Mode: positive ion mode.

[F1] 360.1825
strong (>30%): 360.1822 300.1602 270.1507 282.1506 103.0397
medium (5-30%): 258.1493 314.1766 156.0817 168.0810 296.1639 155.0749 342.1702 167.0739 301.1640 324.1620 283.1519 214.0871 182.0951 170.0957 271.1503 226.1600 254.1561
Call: Likely formula C20H25NO5 ([M+H]+, ion C20H26NO5+). Confidence 0.96. Eluted at 190 s.
Assigned peaks: 360.1822 C20H26NO5+ precursor; 342.1702 C20H24NO4+ (loss of H2O); 324.1620 C20H22NO3+ (loss of 2 H2O); 314.1766 C19H24NO3+ (loss of CH2O2); 300.1602 C18H22NO3+ (loss of C2H4O2); 282.1506 C18H20NO2+ (loss of C2H6O3); 270.1507 C17H20NO2+ (loss of C3H6O3); 258.1493 C16H20NO2+; 254.1561 C17H20NO+; 226.1600 C16H20N+; 214.0871 C13H12NO2+; 182.0951 C10H14O3+•; 168.0810 C12H10N+; 167.0739 C12H9N+•; 156.0817 C11H10N+; 103.0397 C4H7O3+

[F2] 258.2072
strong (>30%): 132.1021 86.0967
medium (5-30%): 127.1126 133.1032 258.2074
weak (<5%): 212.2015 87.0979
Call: Likely formula C14H27NO3 ([M+H]+, ion C14H28NO3+). Class: Carboxylic acids and derivatives. Confidence 1.00. Eluted at 225 s.
Assigned peaks: 258.2074 C14H28NO3+ precursor; 212.2015 C13H26NO+ (loss of CH2O2); 132.1021 C6H14NO2+; 127.1126 C8H15O+; 86.0967 C5H12N+
Ranked candidates for C14H27NO3 [M+H]+: Leu-C8:0, CCCCCCCC(=O)NC(CC(C)C)C(=O)O 0.14; 3-methyl-2-(octanoylamino)pentanoic acid, CCCCCCCC(=O)NC(C(=O)O)C(C)CC (in silico) 0.06; not listed 0.80

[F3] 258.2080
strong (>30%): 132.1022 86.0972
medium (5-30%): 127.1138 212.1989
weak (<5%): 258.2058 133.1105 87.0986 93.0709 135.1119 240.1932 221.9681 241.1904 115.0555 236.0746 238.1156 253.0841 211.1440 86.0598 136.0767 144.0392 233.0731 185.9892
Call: Likely formula C14H27NO3 ([M+H]+, ion C14H28NO3+). Class: Carboxylic acids and derivatives. Confidence 0.97. Eluted at 226 s.
Assigned peaks: 258.2058 C14H28NO3+ precursor; 132.1022 C6H14NO2+; 86.0972 C5H12N+
Ranked candidates for C14H27NO3 [M+H]+: Leu-C8:0, CCCCCCCC(=O)NC(CC(C)C)C(=O)O 0.14; 3-methyl-2-(octanoylamino)pentanoic acid, CCCCCCCC(=O)NC(C(=O)O)C(C)CC (in silico) 0.06; not listed 0.80

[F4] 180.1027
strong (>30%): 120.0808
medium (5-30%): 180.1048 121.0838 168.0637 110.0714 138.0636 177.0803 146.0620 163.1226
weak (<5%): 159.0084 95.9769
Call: Likely formula C10H13NO2 ([M+H]+, ion C10H14NO2+). Confidence 0.99. Eluted at 232 s.
Ranked candidates for C10H13NO2 [M+H]+: Methyl l-phenylalaninate, COC(=O)C(N)Cc1ccccc1 0.38; not listed 0.62

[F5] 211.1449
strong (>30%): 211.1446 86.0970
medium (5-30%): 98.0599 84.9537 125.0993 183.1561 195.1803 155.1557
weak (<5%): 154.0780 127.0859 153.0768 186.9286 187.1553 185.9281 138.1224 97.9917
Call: Composition C11H19N2O2+; not identified further. Confidence 0.93. Eluted at 316 s.
Assigned peaks: 211.1446 C11H19N2O2+ precursor; 155.1557 C9H19N2+ (loss of C2O2); 98.0599 C5H8NO+; 86.0970 C5H12N+

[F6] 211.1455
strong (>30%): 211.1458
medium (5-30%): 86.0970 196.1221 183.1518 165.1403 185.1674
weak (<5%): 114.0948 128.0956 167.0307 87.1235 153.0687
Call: Likely formula C11H18N2O2 ([M+H]+, ion C11H19N2O2+). Class: Carboxylic acids and derivatives. Confidence 0.94. Eluted at 347 s.
Assigned peaks: 211.1458 C11H19N2O2+ precursor; 196.1221 C10H16N2O2+•; 165.1403 C10H17N2+ (loss of CH2O2); 86.0970 C5H12N+
Ranked candidates for C11H18N2O2 [M+H]+: Cyclo(proline-leucine), CC(C)CC1NC(=O)C2CCCN2C1=O 0.35; not listed 0.65

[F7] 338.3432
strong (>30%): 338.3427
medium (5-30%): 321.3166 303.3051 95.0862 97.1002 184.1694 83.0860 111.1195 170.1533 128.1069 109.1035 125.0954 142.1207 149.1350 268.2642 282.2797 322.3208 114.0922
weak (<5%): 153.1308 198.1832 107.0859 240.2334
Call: Likely formula C22H43NO ([M+H]+, ion C22H44NO+). Class: Fatty Acyls. Confidence 0.96. Eluted at 466 s.
Assigned peaks: 338.3427 C22H44NO+ precursor; 321.3166 C22H41O+ (loss of NH3); 303.3051 C22H39+ (loss of H2O + NH3); 282.2797 C18H36NO+ (loss of C4H8); 268.2642 C17H34NO+ (loss of C5H10); 240.2334 C15H30NO+ (loss of C7H14); 184.1694 C11H22NO+; 128.1069 C7H14NO+; 114.0922 C6H12NO+; 107.0859 C8H11+; 95.0862 C7H11+; 83.0860 C6H11+

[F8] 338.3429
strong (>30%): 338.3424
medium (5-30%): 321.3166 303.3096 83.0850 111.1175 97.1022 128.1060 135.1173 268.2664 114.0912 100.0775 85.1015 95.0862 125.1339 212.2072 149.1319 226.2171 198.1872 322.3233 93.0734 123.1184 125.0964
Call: Likely formula C22H43NO ([M+H]+, ion C22H44NO+). Confidence 0.95. Eluted at 466 s.
Assigned peaks: 338.3424 C22H44NO+ precursor; 321.3166 C22H41O+ (loss of NH3); 226.2171 C14H28NO+; 198.1872 C12H24NO+; 135.1173 C10H15+; 125.1339 C9H17+; 125.0964 C8H13O+; 114.0912 C6H12NO+; 111.1175 C8H15+; 97.1022 C7H13+; 95.0862 C7H11+; 85.1015 C6H13+; 83.0850 C6H11+

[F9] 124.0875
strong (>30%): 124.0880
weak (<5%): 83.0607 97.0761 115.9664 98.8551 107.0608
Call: Composition C6H10N3+; not identified further. Confidence 1.00. Eluted at 493 s.
Assigned peaks: 124.0880 C6H10N3+ precursor; 107.0608 C6H7N2+ (loss of NH3); 97.0761 C5H9N2+ (loss of HCN); 83.0607 C4H7N2+ (loss of C2H3N)

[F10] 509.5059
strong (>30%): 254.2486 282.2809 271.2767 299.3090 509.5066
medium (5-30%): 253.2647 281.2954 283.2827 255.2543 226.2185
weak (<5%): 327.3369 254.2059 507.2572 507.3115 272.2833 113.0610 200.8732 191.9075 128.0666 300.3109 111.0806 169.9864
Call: Likely formula C32H64N2O2 ([M+H]+, ion C32H65N2O2+). Class: Fatty Acyls. Confidence 0.92. Eluted at 558 s.
Assigned peaks: 509.5066 C32H65N2O2+ precursor; 327.3369 C20H43N2O+; 282.2809 C18H36NO+; 281.2954 C18H37N2+; 271.2767 C16H35N2O+; 254.2486 C16H32NO+; 253.2647 C16H33N2+; 226.2185 C14H28NO+
Ranked candidates for C32H64N2O2 [M+H]+: N-[2-(tetradecanoylamino)ethyl]hexadecanamide, CCCCCCCCCCCCCCCC(=O)NCCNC(=O)CCCCCCCCCCCCC 0.50; not listed 0.50

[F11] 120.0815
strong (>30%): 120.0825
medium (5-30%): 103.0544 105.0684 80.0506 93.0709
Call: Composition C8H10N+; not identified further. Confidence 1.00. Eluted at 570 s.
Assigned peaks: 103.0544 C8H7+ (loss of NH3); 93.0709 C7H9+ (loss of HCN); 80.0506 C5H6N+ (loss of C3H4)

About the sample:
Organism listed for the study: Homo sapiens
MS platform: maXis
Study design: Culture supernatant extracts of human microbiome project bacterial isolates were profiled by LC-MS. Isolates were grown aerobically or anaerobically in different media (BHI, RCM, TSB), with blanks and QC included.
Sample metadata: setting: anaerobic; strain: Clostridium perfringens WAL-14572; material: culture supernatant; medium: tryptic soy broth; extract: SPE, 100% methanol elution; method: C18 reverse phase, positive ESI, maXis Impact HD
Data set: HMP cultures full set
Accession: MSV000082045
